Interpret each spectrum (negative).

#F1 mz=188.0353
tall [over 30%] | 144.0455 [C9H6NO- (CO2 lost)]
medium [10 to 30%] | 141.8681
short [up to 10%] | 59.0138, 61.9882, 99.9259, 145.0492, 159.8787, 188.0352 [C10H6NO3- (precursor)]
Call: Ion C10H6NO3-, likely [M-H]- of C10H7NO3; structure open. Collision energy 27.5.
Candidates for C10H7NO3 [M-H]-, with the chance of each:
- 0.35 Kynurenic acid, O=C(O)c1cc(=O)c2ccccc2[nH]1
- 0.04 4-oxo-1H-quinoline-3-carboxylic acid, O=C(O)c1cnc2ccccc2c1O
- 0.61 not listed

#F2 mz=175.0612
tall [over 30%] | 59.0138 [C2H3O2-], 87.0087 [C3H3O3- (C4H8O2 lost)], 175.0612 [C7H11O5- (precursor)]
medium [10 to 30%] | 85.0659 [C5H9O- (C2H2O4 lost)], 113.0608 [C6H9O2- (CH2O3 lost)], 132.9818
short [up to 10%] | 69.9063, 71.0502 [C4H7O-], 87.0451 [C4H7O2- (C3H4O3 lost)], 101.0244, 115.0399 [C5H7O3- (C2H4O2 lost)], 131.0713 [C6H11O3- (CO2 lost)]
Call: Level 3: related to the [M-H]- ion of Citramalic acid, CC(O)(CC(=O)O)C(=O)O, with +C2H4 (+28.0313 Da). Ion C7H11O5-, neutral C7H12O5. The formula is firmer than the structure. Collision energy 27.5.

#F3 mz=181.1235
tall [over 30%] | 97.0295 [C5H5O2- (C6H12 lost)], 151.0037, 166.0271
medium [10 to 30%] | 57.0345 [C3H5O-], 69.0346 [C4H5O-], 81.0347 [C5H5O-], 95.0502 [C6H7O- (C5H10O lost)], 98.0375, 113.0609 [C6H9O2- (C5H8 lost)], 163.1128 [C11H15O- (H2O lost)], 181.1234 [C11H17O2- (precursor)]
short [up to 10%] | 59.0138 [C2H3O2-], 99.0452 [C5H7O2- (C6H10 lost)], 107.0139
Call: Ion C11H17O2-, likely [M-H]- of C11H18O2; structure open. Collision energy 27.5.

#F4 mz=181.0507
tall [over 30%] | 151.0037, 166.0271 [C8H6O4-•]
medium [10 to 30%] | 123.0088, 181.0506 [C9H9O4- (precursor)]
short [up to 10%] | 152.0071, 167.0303
Call: Putatively Syringaldehyde (C9H10O4, [M-H]-): COc1cc(C=O)cc(OC)c1O. Compound class: Phenols. Collision energy 27.5.

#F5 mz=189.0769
tall [over 30%] | 129.0558 [C6H9O3- (C2H4O2 lost)], 189.0769 [C8H13O5- (precursor)]
medium [10 to 30%] | 99.0816 [C6H11O- (C2H2O4 lost)], 127.0766 [C7H11O2- (CH2O3 lost)]
short [up to 10%] | 57.0345, 59.0139, 145.0869 [C7H13O3- (CO2 lost)], 171.0660 [C8H11O4- (H2O lost)]
Call: The ion is C8H13O5-. Collision energy 27.5.

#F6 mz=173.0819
tall [over 30%] | 111.0816 [C7H11O- (CH2O3 lost)], 173.0817 [C8H13O4- (precursor)]
medium [10 to 30%] | 83.0502 [C5H7O- (C3H6O3 lost)]
short [up to 10%] | 57.0345 [C3H5O-], 93.0345, 109.0659 [C7H9O- (CH2O2 + H2O lost)], 111.0088, 112.0852, 129.0921 [C7H13O2- (CO2 lost)], 131.0826
Call: [M-H]-, C8H14O4, O=C(O)CCCCCCC(=O)O, Suberic acid [level 2]. Compound class: Fatty Acyls. Collision energy 27.5.

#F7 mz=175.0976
tall [over 30%] | 59.0138 [C2H3O2-], 175.0975 [C8H15O4- (precursor)]
medium [10 to 30%] | 71.0502 [C4H7O-], 129.0922 [C7H13O2- (CH2O2 lost)], 132.9819, 157.0870 [C8H13O3- (H2O lost)]
short [up to 10%] | 57.0345 [C3H5O-], 71.0137 [C3H3O2-], 81.0345, 87.0450 [C4H7O2- (C4H8O2 lost)], 99.0816 [C6H11O- (C2H4O3 lost)], 113.0609 [C6H9O2- (C2H6O2 lost)], 115.0403 [C5H7O3- (C3H8O lost)], 173.0819
Call: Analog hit: Mevalonate | CC(O)(CCO)CC(=O)O | [M-H]- | delta +28.0313 | +C2H4. Ion C8H15O4-, neutral C8H16O4. The scaffold is a hypothesis. Collision energy 27.5.

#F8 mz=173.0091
tall [over 30%] | 111.0088 [C5H3O3- (CH2O3 lost)]
medium [10 to 30%] | 85.0295 [C4H5O2- (C2O4 lost)], 154.9987
short [up to 10%] | 67.0189 [C4H3O-], 72.9931 [C2HO3-], 83.0138, 93.0347, 99.0087, 111.0816, 129.0193, 173.0091 [C6H5O6- (precursor)]
Call: Ion C6H5O6-, likely [M-H]- of C6H6O6; structure open. Collision energy 27.5.
Candidates, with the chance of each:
- 0.25 5-oxooxolane-2,3-dicarboxylic acid, O=C1CC(C(=O)O)C(C(=O)O)O1 as [M-H]-
- 0.12 Citric acid, O=C(O)CC(O)(CC(=O)O)C(=O)O as [M-H-H2O]-
- 0.06 O=C1OC2C(O)C(=O)OC2C1O as [M-H]-
- 0.06 7,8-dihydroxy-2,5-dioxabicyclo[2.2.2]octane-3,6-dione, O=C1OC2C(=O)OC1C(O)C2O as [M-H]-
- 0.05 3-(carboxymethyl)-4-oxooxetane-2-carboxylic acid, O=C(O)CC1C(=O)OC1C(=O)O as [M-H]-
- 0.46 not listed

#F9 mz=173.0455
tall [over 30%] | 93.0346 [C6H5O- (CH4O4 lost)], 111.0088 [C5H3O3- (C2H6O2 lost)], 173.0455 [C7H9O5- (precursor)]
medium [10 to 30%] | 67.0189 [C4H3O-], 85.0295 [C4H5O2- (C3H4O3 lost)], 111.0451 [C6H7O2- (CH2O3 lost)]
short [up to 10%] | 59.0138 [C2H3O2-], 69.0347, 71.0138 [C3H3O2-], 72.9931, 83.0139, 83.0504 [C5H7O- (C2H2O4 lost)], 154.9987, 155.0350
Call: Ion C7H9O5-, likely [M-H]- of C7H10O5; structure open. Collision energy 27.5.
Candidates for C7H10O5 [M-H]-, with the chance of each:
- 0.38 shikimic acid, O=C(O)C1=CC(O)C(O)C(O)C1
- 0.05 CC1OC(C(=O)O)=CC(O)C1O
- 0.57 not listed

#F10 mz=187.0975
tall [over 30%] | 125.0972 [C8H13O- (CH2O3 lost)], 187.0976 [C9H15O4- (precursor)]
medium [10 to 30%] | 97.0659 [C6H9O- (C3H6O3 lost)]
short [up to 10%] | 57.0345 [C3H5O-], 123.0818 [C8H11O- (CH2O2 + H2O lost)], 126.1006, 143.1077 [C8H15O2- (CO2 lost)], 145.0873, 169.0873 [C9H13O3- (H2O lost)]
Call: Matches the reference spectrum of Azelaic acid. Formula C9H16O4, ion [M-H]-, structure C(=O)(O)CCCCCCCC(=O)O. Shorthand FA 9:1;O2. (Lipids and lipid-like molecules > Fatty Acyls). Collision energy 27.5.

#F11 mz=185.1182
tall [over 30%] | 185.1184 [C10H17O3- (precursor)]
medium [10 to 30%] | 167.1078 [C10H15O2- (H2O lost)]
short [up to 10%] | 59.0138 [C2H3O2-], 69.0346, 112.9880, 122.8492, 139.1127 [C9H15O- (CH2O2 lost)], 141.0921 [C8H13O2- (C2H4O lost)], 141.1286 [C9H17O- (CO2 lost)], 149.0973 [C10H13O- (2 H2O lost)], 155.1078 [C9H15O2- (CH2O lost)], 156.1112, 168.1104, 183.1027
Call: The ion is C10H17O3-. Collision energy 27.5.

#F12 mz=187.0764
tall [over 30%] | 187.0764 [C12H11O2- (precursor)]
medium [10 to 30%] | 172.0530 [C11H8O2-•]
short [up to 10%] | 59.0138 [C2H3O2-], 61.9883, 71.0138, 99.9259, 125.0971, 141.8682, 157.0652, 159.8784, 173.0565
Call: The ion is C12H11O2-. Class: Naphthalenes. Collision energy 27.5.

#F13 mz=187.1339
tall [over 30%] | 187.1340 [C10H19O3- (precursor)]
short [up to 10%] | 59.0138 [C2H3O2-], 61.9882, 96.9932, 97.0655 [C6H9O- (C4H10O2 lost)], 125.0973 [C8H13O- (C2H6O2 lost)], 141.1287 [C9H17O- (CH2O2 lost)], 141.8683, 159.0162, 159.8794, 169.1231 [C10H17O2- (H2O lost)], 185.1177
Call: The ion is C10H19O3-. Collision energy 27.5.

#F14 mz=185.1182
tall [over 30%] | 185.1182 [C10H17O3- (precursor)]
short [up to 10%] | 57.0344 [C3H5O-], 58.0058, 59.0137 [C2H3O2-], 123.0817 [C8H11O- (C2H6O2 lost)], 125.0973 [C8H13O- (C2H4O2 lost)], 127.1131 [C8H15O- (C2H2O2 lost)], 137.0973 [C9H13O- (CH4O2 lost)], 139.1127 [C9H15O- (CH2O2 lost)], 141.0921 [C8H13O2- (C2H4O lost)], 141.1286 [C9H17O- (CO2 lost)], 155.1075 [C9H15O2- (CH2O lost)], 157.1234 [C9H17O2- (CO lost)], 167.1076 [C10H15O2- (H2O lost)]
Call: The ion is C10H17O3-. Collision energy 27.5.

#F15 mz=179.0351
tall [over 30%] | 121.0296 [C7H5O2- (C2H2O2 lost)]
medium [10 to 30%] | 59.0138 [C2H3O2-]
short [up to 10%] | 71.0138 [C3H3O2-], 87.0088 [C3H3O3- (C6H4O lost)], 89.0244, 120.0218, 122.0330, 161.0459, 179.0352 [C9H7O4- (precursor)]
Call: Ion C9H7O4-, likely [M-H]- of C9H8O4; structure open. Collision energy 27.5.
Candidates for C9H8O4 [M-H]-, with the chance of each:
- 0.41 COC(=O)c1ccc(C(=O)O)cc1
- 0.59 not listed

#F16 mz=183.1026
tall [over 30%] | 139.1129 [C9H15O- (CO2 lost)]
short [up to 10%] | 69.0345, 83.0502, 85.0659 [C5H9O- (C5H6O2 lost)], 97.0659 [C6H9O- (C4H6O2 lost)], 111.0087, 112.9854, 123.0818 [C8H11O- (C2H4O2 lost)], 140.1162, 183.1024 [C10H15O3- (precursor)]
Call: The ion is C10H15O3-. Collision energy 27.5.

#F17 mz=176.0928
tall [over 30%] | 59.0138 [C2H3O2-]
short [up to 10%] | 57.0344, 71.0138 [C3H3O2-], 75.0087 [C2H3O3-], 85.0296, 87.0087, 89.0247, 99.0087 [C4H3O3- (C3H11NO lost)], 116.0356, 129.0195
Call: Best ion formula, uncertain: C7H14NO4-. Collision energy 27.5.

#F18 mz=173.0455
tall [over 30%] | 93.0346 [C6H5O- (CH4O4 lost)], 111.0088 [C5H3O3- (C2H6O2 lost)], 173.0455 [C7H9O5- (precursor)]
medium [10 to 30%] | 67.0189 [C4H3O-], 85.0295 [C4H5O2- (C3H4O3 lost)], 111.0451 [C6H7O2- (CH2O3 lost)]
short [up to 10%] | 59.0138 [C2H3O2-], 69.0347, 71.0138 [C3H3O2-], 72.9931, 83.0139, 83.0504 [C5H7O- (C2H2O4 lost)], 154.9987, 155.0350
Call: Ion C7H9O5-, likely [M-H]- of C7H10O5; structure open. Collision energy 27.5.
Candidates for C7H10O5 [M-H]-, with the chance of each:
- 0.38 shikimic acid, O=C(O)C1=CC(O)C(O)C(O)C1
- 0.05 CC1OC(C(=O)O)=CC(O)C1O
- 0.57 not listed

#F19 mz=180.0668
tall [over 30%] | 150.0562 [C8H8NO2- (CH2O lost)], 180.0667 [C9H10NO3- (precursor)]
medium [10 to 30%] | 162.0562 [C9H8NO2- (H2O lost)]
short [up to 10%] | 59.0138 [C2H3O2-], 80.0506 [C5H6N-], 94.0664 [C6H8N- (C3H2O3 lost)], 107.0377, 121.0533 [C7H7NO-•], 122.0613 [C7H8NO- (C2H2O2 lost)], 134.0613 [C8H8NO- (CH2O2 lost)], 135.0327 [C7H5NO2-•], 149.0483 [C8H7NO2-•], 150.0201 [C7H4NO3- (C2H6 lost)], 166.0269
Call: The ion is C9H10NO3-. Collision energy 27.5.

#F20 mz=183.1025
tall [over 30%] | 69.0345 [C4H5O-], 111.0815 [C7H11O- (C3H4O2 lost)], 139.1129 [C9H15O- (CO2 lost)], 183.1025 [C10H15O3- (precursor)]
medium [10 to 30%] | 57.0344 [C3H5O-], 67.0190 [C4H3O-], 68.9955, 71.0501 [C4H7O-], 111.0088 [C5H3O3- (C5H12 lost)], 112.9856, 113.0606 [C6H9O2- (C4H6O lost)], 139.0036, 164.9831, 167.9938
Call: The ion is C10H15O3-. Collision energy 27.5.

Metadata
Source given for the study: Rostellularia procumbens
MS platform: Q Exactive
Dataset: Reference metabolome of Rostellularia procumbens, several tissues, redundant spectra removed
